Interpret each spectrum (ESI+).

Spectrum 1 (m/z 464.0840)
97.029 / 53 = C5H5O2+
123.061 / 43
135.065 / 57
136.061 / 33 = C4H10NO4+
148.064 / 84
160.060 / 45
162.042 / 39
162.080 / 37
163.085 / 72 = C4H11N4O3+
188.059 / 100
192.049 / 53
206.072 / 47
226.989 / 47
234.065 / 62
251.998 / 45
252.075 / 999
253.077 / 154
259.990 / 47
263.100 / 70
273.032 / 35
277.952 / 43
288.906 / 33
300.083 / 45
318.694 / 53
318.916 / 35
339.087 / 31
343.059 / 47
344.968 / 39
375.233 / 53
382.928 / 49
393.926 / 41
417.282 / 57
438.470 / 51
464.083 / 277 = precursor
Tentative: 2-[[9-[(2S,3S,4R,5R)-3,4-dihydroxy-5-(phosphonooxymethyl)oxolan-2-yl]purin-6-yl]amino]butanedioic acid (C14H18N5O11P, [M+H]+), O=C(O)CC(Nc1ncnc2c1ncn2C1OC(COP(=O)(O)O)C(O)C1O)C(=O)O, or a close isomer. Belongs to Nucleosides, nucleotides, and analogues / Purine nucleotides. Retention time: 1.2 min.

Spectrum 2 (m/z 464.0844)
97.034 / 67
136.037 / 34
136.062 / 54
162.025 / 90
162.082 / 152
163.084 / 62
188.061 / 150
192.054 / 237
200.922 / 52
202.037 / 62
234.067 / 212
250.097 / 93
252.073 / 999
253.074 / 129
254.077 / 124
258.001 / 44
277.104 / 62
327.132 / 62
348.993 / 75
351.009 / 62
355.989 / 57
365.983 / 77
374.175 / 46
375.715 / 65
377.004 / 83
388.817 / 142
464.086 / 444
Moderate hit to 2-[[9-[(2S,3S,4R,5R)-3,4-dihydroxy-5-(phosphonooxymethyl)oxolan-2-yl]purin-6-yl]amino]butanedioic acid, O1C(COP(=O)(O)O)C(O)C(O)C1n1cnc2c(NC(CC(=O)O)C(=O)O)ncnc21; C14H18N5O11P as [M+H]+. The formula is firmer than the structure. Belongs to Purine nucleotides. Retention time: 1.2 min.

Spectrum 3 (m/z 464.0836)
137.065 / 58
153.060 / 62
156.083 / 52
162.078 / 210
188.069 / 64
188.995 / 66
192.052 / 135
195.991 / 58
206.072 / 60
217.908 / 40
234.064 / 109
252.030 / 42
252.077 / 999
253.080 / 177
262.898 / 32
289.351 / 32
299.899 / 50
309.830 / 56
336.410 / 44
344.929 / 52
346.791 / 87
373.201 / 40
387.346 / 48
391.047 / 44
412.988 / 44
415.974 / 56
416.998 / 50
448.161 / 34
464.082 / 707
Level 3: C14H18N5O11P | [M+H]+ | 2-[[9-[(2S,3S,4R,5R)-3,4-dihydroxy-5-(phosphonooxymethyl)oxolan-2-yl]purin-6-yl]amino]butanedioic acid or isomer | O=C(O)CC(Nc1ncnc2c1ncn2C1OC(COP(=O)(O)O)C(O)C1O)C(=O)O. Belongs to Nucleosides, nucleotides, and analogues > Purine nucleotides. Retention time: 1.2 min.

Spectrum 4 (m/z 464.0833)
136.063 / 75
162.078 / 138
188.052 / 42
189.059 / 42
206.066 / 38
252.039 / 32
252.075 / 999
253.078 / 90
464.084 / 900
Level 3: C14H18N5O11P | [M+H]+ | 2-[[9-[(2S,3S,4R,5R)-3,4-dihydroxy-5-(phosphonooxymethyl)oxolan-2-yl]purin-6-yl]amino]butanedioic acid or isomer | O=C(O)CC(Nc1ncnc2c1ncn2C1OC(COP(=O)(O)O)C(O)C1O)C(=O)O. (Nucleosides, nucleotides, and analogues > Purine nucleotides). Retention time: 1.3 min.

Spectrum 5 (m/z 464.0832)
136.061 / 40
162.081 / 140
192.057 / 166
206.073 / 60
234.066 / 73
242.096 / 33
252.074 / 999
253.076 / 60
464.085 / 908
Level 2: 2-[[9-[(2S,3S,4R,5R)-3,4-dihydroxy-5-(phosphonooxymethyl)oxolan-2-yl]purin-6-yl]amino]butanedioic acid | C14H18N5O11P | [M+H]+ | n1cnc(NC(CC(=O)O)C(=O)O)c2ncn(C3OC(COP(=O)(O)O)C(O)C3O)c12 A positional isomer or stereoisomer could give the same spectrum. Belongs to Purine nucleotides. Retention time: 1.4 min.

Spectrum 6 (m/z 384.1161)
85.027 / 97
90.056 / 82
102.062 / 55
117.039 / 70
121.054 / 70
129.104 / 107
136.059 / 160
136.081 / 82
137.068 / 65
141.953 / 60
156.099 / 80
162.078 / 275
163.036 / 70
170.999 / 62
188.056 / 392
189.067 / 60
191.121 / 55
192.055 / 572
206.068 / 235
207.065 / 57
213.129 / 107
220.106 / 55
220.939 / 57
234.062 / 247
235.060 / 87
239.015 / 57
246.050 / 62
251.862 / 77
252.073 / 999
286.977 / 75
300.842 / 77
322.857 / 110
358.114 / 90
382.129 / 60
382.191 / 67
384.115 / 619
Formula C14H17N5O8, ion [M+H]+. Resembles S-N6-succinyladenosine (OC(=O)C(CC(=O)O)Nc1ncnc2c1ncn2C1OC(CO)C(O)C1O) but not peak for peak; possibly an isomer. (Nucleosides, nucleotides, and analogues / Purine nucleosides). Retention time: 1.4 min.

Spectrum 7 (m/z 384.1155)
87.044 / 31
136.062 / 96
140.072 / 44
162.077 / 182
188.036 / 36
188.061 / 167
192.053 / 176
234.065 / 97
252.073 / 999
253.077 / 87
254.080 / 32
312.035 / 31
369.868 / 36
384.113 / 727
Tentative: S-N6-succinyladenosine (C14H17N5O8, [M+H]+), O=C(O)CC(Nc1ncnc2c1ncn2C1OC(CO)C(O)C1O)C(=O)O, or a close isomer. Class: Nucleosides, nucleotides, and analogues > Purine nucleosides. Retention time: 1.5 min.

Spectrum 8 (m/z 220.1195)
90.055 / 180 = C3H8NO2+
98.026 / 14 = C4H4NO2+
103.080 / 8
113.062 / 10
116.036 / 35 = C4H6NO3+ (*C(=O)NCCC(=O)O)
124.079 / 10
125.081 / 7
142.087 / 11
172.838 / 6
184.099 / 85 = C9H14NO3+ (loss of 2 H2O)
198.048 / 6
202.109 / 131 = C9H16NO4+ (loss of H2O)
220.119 / 999 = precursor
[M+H]+, C9H17NO5, CC(C)(CO)C(O)C(=O)NCCC(=O)O, pantothenic acid [level 2]. Belongs to Organic oxygen compounds > Organooxygen compounds. Retention time: 1.5 min.

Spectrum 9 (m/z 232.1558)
85.029 / 438 = C4H5O2+
144.105 / 44 = C7H14NO2+ (loss of C4H8O2)
164.959 / 19
173.081 / 149 = C8H13O4+ (loss of C3H9N)
174.085 / 16
175.086 / 18
205.034 / 14
206.995 / 14
232.156 / 999 = precursor
Fragments are those of a acylcarnitine. Mass fits CAR 4:0, C11H21NO4, as [M+H]+. The spectrum gives chain length, not branching or attachment site. Retention time: 1.5 min.

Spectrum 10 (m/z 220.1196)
85.064 / 7 = C5H9O+
90.055 / 165 = C3H8NO2+
91.060 / 7
95.050 / 7 = C6H7O+
98.022 / 22
103.076 / 17 = C5H11O2+ (*C(O)C(C)(C)CO)
116.035 / 28 = C4H6NO3+ (*C(=O)NCCC(=O)O)
124.077 / 31 = C7H10NO+ (loss of C2H8O4)
132.102 / 6
142.086 / 18 = C7H12NO2+ (loss of C2H6O3)
174.111 / 5
184.099 / 60 = C9H14NO3+ (loss of 2 H2O)
185.102 / 9
202.070 / 8
202.109 / 142 = C9H16NO4+ (loss of H2O)
203.112 / 8
220.120 / 999 = precursor
Putatively pantothenic acid (C9H17NO5, [M+H]+): CC(C)(CO)C(O)C(=O)NCCC(=O)O. (Organooxygen compounds). Retention time: 1.5 min.

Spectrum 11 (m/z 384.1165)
136.063 / 87
162.079 / 200 = C7H8N5+
188.059 / 118
192.054 / 119 = C7H6N5O2+
206.071 / 66
234.063 / 82
252.075 / 999 = C9H10N5O4+ (*n1cnc2c(NC(CC(=O)O)C(=O)O)ncnc21)
253.078 / 72
384.117 / 544 = precursor
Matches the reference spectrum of S-N6-succinyladenosine. Formula C14H17N5O8, ion [M+H]+, structure O=C(O)CC(Nc1ncnc2c1ncn2C1OC(CO)C(O)C1O)C(=O)O. Compound class: Nucleosides, nucleotides, and analogues > Purine nucleosides. Retention time: 1.5 min.

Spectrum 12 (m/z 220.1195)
90.055 / 180 = C3H8NO2+
95.055 / 11
98.024 / 11 = C4H4NO2+
99.079 / 6
103.076 / 10 = C5H11O2+ (*C(O)C(C)(C)CO)
116.034 / 33 = C4H6NO3+ (*C(=O)NCCC(=O)O)
124.077 / 29 = C7H10NO+ (loss of C2H8O4)
142.087 / 14 = C7H12NO2+ (loss of C2H6O3)
160.098 / 5 = C7H14NO3+ (*CNC(=O)C(O)C(C)(C)CO)
163.043 / 8
166.090 / 10
174.097 / 7
184.099 / 35 = C9H14NO3+ (loss of 2 H2O)
185.092 / 6
186.090 / 11
202.109 / 102 = C9H16NO4+ (loss of H2O)
203.091 / 6
204.115 / 6
214.931 / 5
220.119 / 999 = precursor
[M+H]+, C9H17NO5, CC(C)(CO)C(O)C(=O)NCCC(=O)O, pantothenic acid [level 2]. Compound class: Organic oxygen compounds / Organooxygen compounds. Retention time: 1.5 min.

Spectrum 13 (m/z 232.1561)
85.028 / 396 = C4H5O2+
134.008 / 12
144.101 / 28 = C7H14NO2+ (loss of C4H8O2)
173.084 / 105 = C8H13O4+ (loss of C3H9N)
174.086 / 12
185.165 / 12
232.156 / 999 = precursor
CAR 4:0, C11H21NO4, [M+H]+ (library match). Class: acylcarnitine. Retention time: 1.5 min.

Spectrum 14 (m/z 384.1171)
136.063 / 75
162.079 / 167 = C7H8N5+
188.059 / 93
192.053 / 87
206.069 / 45
234.065 / 92 = C9H8N5O3+
252.075 / 999 = C9H10N5O4+ (*n1cnc2c(NC(CC(=O)O)C(=O)O)ncnc21)
253.076 / 87
384.116 / 665 = precursor
Putatively S-N6-succinyladenosine (C14H17N5O8, [M+H]+): O=C(O)C(CC(=O)O)Nc1ncnc2c1ncn2C1OC(CO)C(O)C1O. Class: Nucleosides, nucleotides, and analogues / Purine nucleosides. Retention time: 1.5 min.

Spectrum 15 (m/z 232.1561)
85.009 / 17
85.029 / 316 = C4H5O2+
86.031 / 17
86.097 / 73 = C5H12N+
110.060 / 10
116.054 / 11
118.091 / 17
140.990 / 13
144.970 / 11
149.064 / 10
156.045 / 23
157.072 / 20
162.966 / 10
167.049 / 11
173.082 / 101 = C8H13O4+ (loss of C3H9N)
185.166 / 10
205.067 / 12
218.753 / 12
226.144 / 10
232.156 / 999 = precursor
acylcarnitine; CAR 4:0; C11H21NO4; [M+H]+. The spectrum gives chain length, not branching or attachment site. Retention time: 1.5 min.

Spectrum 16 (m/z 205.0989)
118.066 / 77 = C8H8N+ (loss of C3H5NO2)
132.082 / 35 = C9H10N+ (loss of C2H3NO2)
144.082 / 76 = C10H10N+ (loss of CH3NO2)
146.061 / 236 = C9H8NO+ (loss of C2H5NO)
159.093 / 59 = C10H11N2+ (loss of CH2O2)
188.072 / 999 = C11H10NO2+ (loss of NH3)
189.075 / 94
205.099 / 292 = precursor
Level 2: Tryptophan | C11H12N2O2 | [M+H]+ | c1ccc2c(CC(N)C(=O)O)c[nH]c2c1 Alternative with the same formula: O=C(O)CNCc1c[nH]c2ccccc12. Class: Organoheterocyclic compounds > Indoles and derivatives. Retention time: 1.6 min.

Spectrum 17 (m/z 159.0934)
97.969 / 32
112.114 / 29
113.051 / 26
117.058 / 55
118.068 / 9
125.006 / 32
130.064 / 26 = C9H8N+ (loss of CH3N)
131.061 / 18 = C8H7N2+ (loss of C2H4)
131.977 / 22
132.047 / 13
132.082 / 139 = C9H10N+ (loss of HCN)
133.082 / 8
141.952 / 15
143.050 / 12
143.066 / 17
159.093 / 999 = precursor
C10H11N2+; most likely C10H10N2 as [M+H]+. No structure assigned. Retention time: 1.6 min.
Possible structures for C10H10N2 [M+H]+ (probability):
- 1,5-Naphthalenediamine, Nc1cccc2c(N)cccc12: 13%
- Nicotyrine, Cn1cccc1-c1cccnc1: 6%
- something else: 81%

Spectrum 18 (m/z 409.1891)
86.097 / 66 = C5H12N+
118.065 / 107 = C8H8N+
120.084 / 37
129.104 / 38
132.082 / 32
144.084 / 83
146.060 / 205 = C9H8NO+
159.094 / 80 = C10H11N2+
167.084 / 31
170.062 / 67 = C11H8NO+
188.072 / 999 = C11H10NO2+
189.078 / 127
204.121 / 33
205.097 / 949 = C11H13N2O2+
206.097 / 124 = C15H12N+
344.197 / 44
348.042 / 35
The ion is C22H25N4O4+. Likely class: Indoles and derivatives. Retention time: 1.6 min.

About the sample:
Organism or sample type: Mus musculus
Instrument: maXis
Study design: Metabolomics of a mouse model of autism induced by maternal immune stimulation (poly I:C) in pregnant mice, with offspring or dams carrying or not Streptococcus colonization. Many tissues and biofluids (feces, brain, liver, placenta, intestine, serum, urine) were sampled.
Material: fetal brain
Treatment: poly I:C, no Streptococcus
Dataset: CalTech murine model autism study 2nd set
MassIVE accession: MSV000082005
